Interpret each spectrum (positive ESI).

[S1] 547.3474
55.0545 : 171 <C4H7+>; 83.0854 : 207 <C6H11+>; 97.1011 : 617 <C7H13+>; 107.0854 : 205 <C8H11+>; 125.0959 : 999 <C8H13O+>; 143.1065 : 223 <C8H15O2+>; 189.1119 : 849 <C9H17O4+>; 217.1431 : 189 <C11H21O4+>; 227.1274 : 262 <C12H19O4+>; 245.1380 : 241 <C12H21O5+>; 359.2425 : 315 <C19H35O6+>; 369.2266 : 303 <C20H33O6+>; 387.2372 : 686 <C20H35O7+>; 529.3372 : 218 <C28H49O9+>.
Assignment: Likely formula C28H50O10 ([M+H]+, ion C28H51O10+). (p = 0.85). Retention 5.6 min.

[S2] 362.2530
69.0699 : 83 <C5H9+>; 83.0854 : 317 <C6H11+>; 97.1010 : 115 <C7H13+>; 111.0803 : 256 <C7H11O+>; 125.0959 : 177 <C8H13O+>; 129.0908 : 102 <C7H13O2+>; 135.1167 : 84 <C10H15+>; 139.0752 : 122 <C8H11O2+>; 153.1271 : 118 <C10H17O+>; 157.0857 : 159 <C8H13O3+>; 175.0963 : 999 <C8H15O4+>; 189.1118 : 413 <C9H17O4+>; 309.2059 : 77 <C18H29O4+>; 327.2160 : 326 <C18H31O5+>.
Assignment: Likely formula C18H32O6 ([M+NH4]+, ion C18H36NO6+). (p = 0.99). Retention 5.6 min.

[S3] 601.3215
81.0698 : 161 <C6H9+>; 95.0854 : 155 <C7H11+>; 97.1011 : 289 <C7H13+>; 107.0854 : 102 <C8H11+>; 123.0802 : 513 <C8H11O+>; 125.0959 : 472 <C8H13O+>; 141.0908 : 150 <C8H13O2+>; 153.0907 : 246 <C9H13O2+>; 187.0963 : 182 <C9H15O4+>; 189.1119 : 574 <C9H17O4+>; 227.1274 : 999 <C12H19O4+>; 397.2215 : 295 <C21H33O7+>; 413.2163 : 493 <C21H33O8+>; 583.3103 : 393 <C30H47O11+>.
Assignment: Likely formula C30H48O12 ([M+H]+, ion C30H49O12+). (p = 0.93). Retention 5.6 min.

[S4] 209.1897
55.0181 : 393 <C3H3O+>; 69.0699 : 568 <C5H9+>; 81.0698 : 343 <C6H9+>; 83.0855 : 316 <C6H11+>; 93.0698 : 296 <C7H9+>; 95.0854 : 478 <C7H11+>; 107.0854 : 340 <C8H11+>; 109.1011 : 401 <C8H13+>; 121.1010 : 465 <C9H13+>; 135.1167 : 426 <C10H15+>; 149.0596 : 322; 177.0544 : 567; 191.1792 : 714 <C14H23+>; 209.1897 : 999 <C14H25O+ precursor>.
Assignment: Composition C14H25O+; not identified further. (p = 1.00). Retention 5.6 min.

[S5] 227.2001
55.0545 : 300 <C4H7+>; 67.0542 : 338 <C5H7+>; 69.0699 : 471 <C5H9+>; 81.0698 : 380 <C6H9+>; 83.0854 : 549 <C6H11+>; 95.0854 : 526 <C7H11+>; 97.1011 : 855 <C7H13+>; 100.1119 : 726; 107.0854 : 395 <C8H11+>; 109.1011 : 586 <C8H13+>; 125.0959 : 999 <C8H13O+>; 135.1166 : 314; 189.1118 : 596; 191.1792 : 388 <C14H23+>.
Assignment: Composition C14H27O2+; not identified further. Class: Fatty Acyls. (p = 1.00). Retention 5.6 min.

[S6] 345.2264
69.0699 : 113 <C5H9+>; 83.0854 : 518 <C6H11+>; 97.1011 : 172 <C7H13+>; 111.0803 : 316 <C7H11O+>; 125.0959 : 274 <C8H13O+>; 129.0909 : 105 <C7H13O2+>; 135.1166 : 109 <C10H15+>; 139.0752 : 190 <C8H11O2+>; 139.1116 : 116 <C9H15O+>; 153.1271 : 145 <C10H17O+>; 157.0857 : 230 <C8H13O3+>; 175.0963 : 999 <C8H15O4+>; 189.1119 : 517 <C9H17O4+>; 327.2165 : 109 <C18H31O5+>.
Assignment: Likely formula C18H32O6 ([M+H]+, ion C18H33O6+). (p = 0.97). Retention 5.5 min.
Chance of each structure for C18H32O6 [M+H]+: 10% O=C(O)CCCCCCCCCOC(=O)CCCCCCC(=O)O (in silico) | 90% not listed

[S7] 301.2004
67.0543 : 266 <C5H7+>; 69.0699 : 196 <C5H9+>; 81.0698 : 699 <C6H9+>; 83.0854 : 187 <C6H11+>; 95.0854 : 683 <C7H11+>; 99.0440 : 259 <C5H7O2+>; 101.0597 : 738 <C5H9O2+>; 111.0440 : 892 <C6H7O2+>; 129.0545 : 999 <C6H9O3+>; 135.1168 : 203 <C10H15+>; 137.1323 : 224 <C10H17+>; 147.0651 : 553 <C6H11O4+>; 153.1272 : 237 <C10H17O+>; 240.2319 : 622.
Assignment: Composition C16H29O5+; not identified further. (p = 0.98). Retention 5.5 min.

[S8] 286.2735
57.0701 : 24; 71.0855 : 16; 81.0698 : 17; 85.1009 : 15; 86.0599 : 57 <C4H8NO+>; 95.0854 : 22; 100.0756 : 119 <C5H10NO+>; 109.1009 : 15; 113.0596 : 229 <C6H9O2+>; 118.0860 : 21; 268.2631 : 999 <C17H34NO+>; 269.1526 : 23; 269.2665 : 100; 286.2740 : 502 <C17H36NO2+ precursor>.
Assignment: Likely formula C17H35NO2 ([M+H]+, ion C17H36NO2+). (p = 0.93). Retention 5.7 min.

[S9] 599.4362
57.0338 : 75 <C3H5O+>; 59.0494 : 999 <C3H7O+>; 81.0698 : 26; 95.0855 : 22; 97.1011 : 23; 99.0804 : 26 <C6H11O+>; 115.0753 : 54 <C6H11O2+>; 117.0909 : 377 <C6H13O2+>; 125.0959 : 40; 175.1327 : 118 <C9H19O3+>; 189.1121 : 33; 227.1275 : 61; 230.2476 : 26; 233.1746 : 30 <C12H25O4+>.
Assignment: PPG (10), C30H62O11, [M+H]+, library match (level 2). SMILES CC(O)COC(C)COC(C)COC(C)COC(C)COC(C)COC(C)COC(C)COC(C)COC(C)CO. (Organic oxygen compounds > Organooxygen compounds). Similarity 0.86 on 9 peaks. Retention 5.5 min.

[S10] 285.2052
81.0698 : 295 <C6H9+>; 83.0854 : 215 <C6H11+>; 85.1011 : 272 <C6H13+>; 93.0698 : 297 <C7H9+>; 95.0854 : 331 <C7H11+>; 109.1010 : 258 <C8H13+>; 113.0959 : 559 <C7H13O+>; 133.1010 : 224 <C10H13+>; 203.1792 : 212 <C15H23+>; 221.1896 : 791 <C15H25O+>; 249.1846 : 999 <C16H25O2+>; 267.1952 : 353 <C16H27O3+>; 268.2630 : 890; 285.2061 : 403 <C16H29O4+ precursor>.
Assignment: Composition C16H29O4+; not identified further. (p = 1.00). Retention 5.6 min.

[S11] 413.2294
55.0545 : 216 <C4H7+>; 57.0701 : 540 <C4H9+>; 71.0491 : 339 <C4H7O+>; 81.0698 : 181 <C6H9+>; 83.0854 : 365 <C6H11+>; 95.0854 : 186 <C7H11+>; 98.9840 : 303 <H4O4P+>; 101.0960 : 408 <C6H13O+>; 109.1012 : 143 <C8H13+>; 143.0102 : 440 <C2H8O5P+>; 199.0728 : 271 <C6H16O5P+>; 243.0989 : 999 <C8H20O6P+>; 310.2733 : 197; 343.1873 : 546 <C14H32O7P+>.
Assignment: Ion formula probably C18H38O8P+. (p = 0.63). Retention 5.6 min.

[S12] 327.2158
55.0545 : 174 <C4H7+>; 69.0699 : 156 <C5H9+>; 81.0698 : 157 <C6H9+>; 83.0854 : 417 <C6H11+>; 97.1011 : 685 <C7H13+>; 107.0854 : 177 <C8H11+>; 111.0803 : 159 <C7H11O+>; 121.1010 : 161 <C9H13+>; 125.0959 : 830 <C8H13O+>; 139.1116 : 311 <C9H15O+>; 153.0907 : 211 <C9H13O2+>; 175.0963 : 229 <C8H15O4+>; 189.1119 : 999 <C9H17O4+>; 203.1275 : 156 <C10H19O4+>.
Assignment: Ion formula probably C18H31O5+. (p = 0.82). Retention 5.5 min.

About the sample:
Source given for the study: built environment
Mass spectrometer: Q Exactive
Preparation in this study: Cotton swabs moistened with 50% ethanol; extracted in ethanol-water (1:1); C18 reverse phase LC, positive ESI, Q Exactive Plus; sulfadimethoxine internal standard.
Sample: extract: 50% ethanol; method: C18 positive ESI Q Exactive Plus; setting: research building; surface location: stair_handrail; material: metal surface swab
Title: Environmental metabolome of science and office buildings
Keywords: built environment
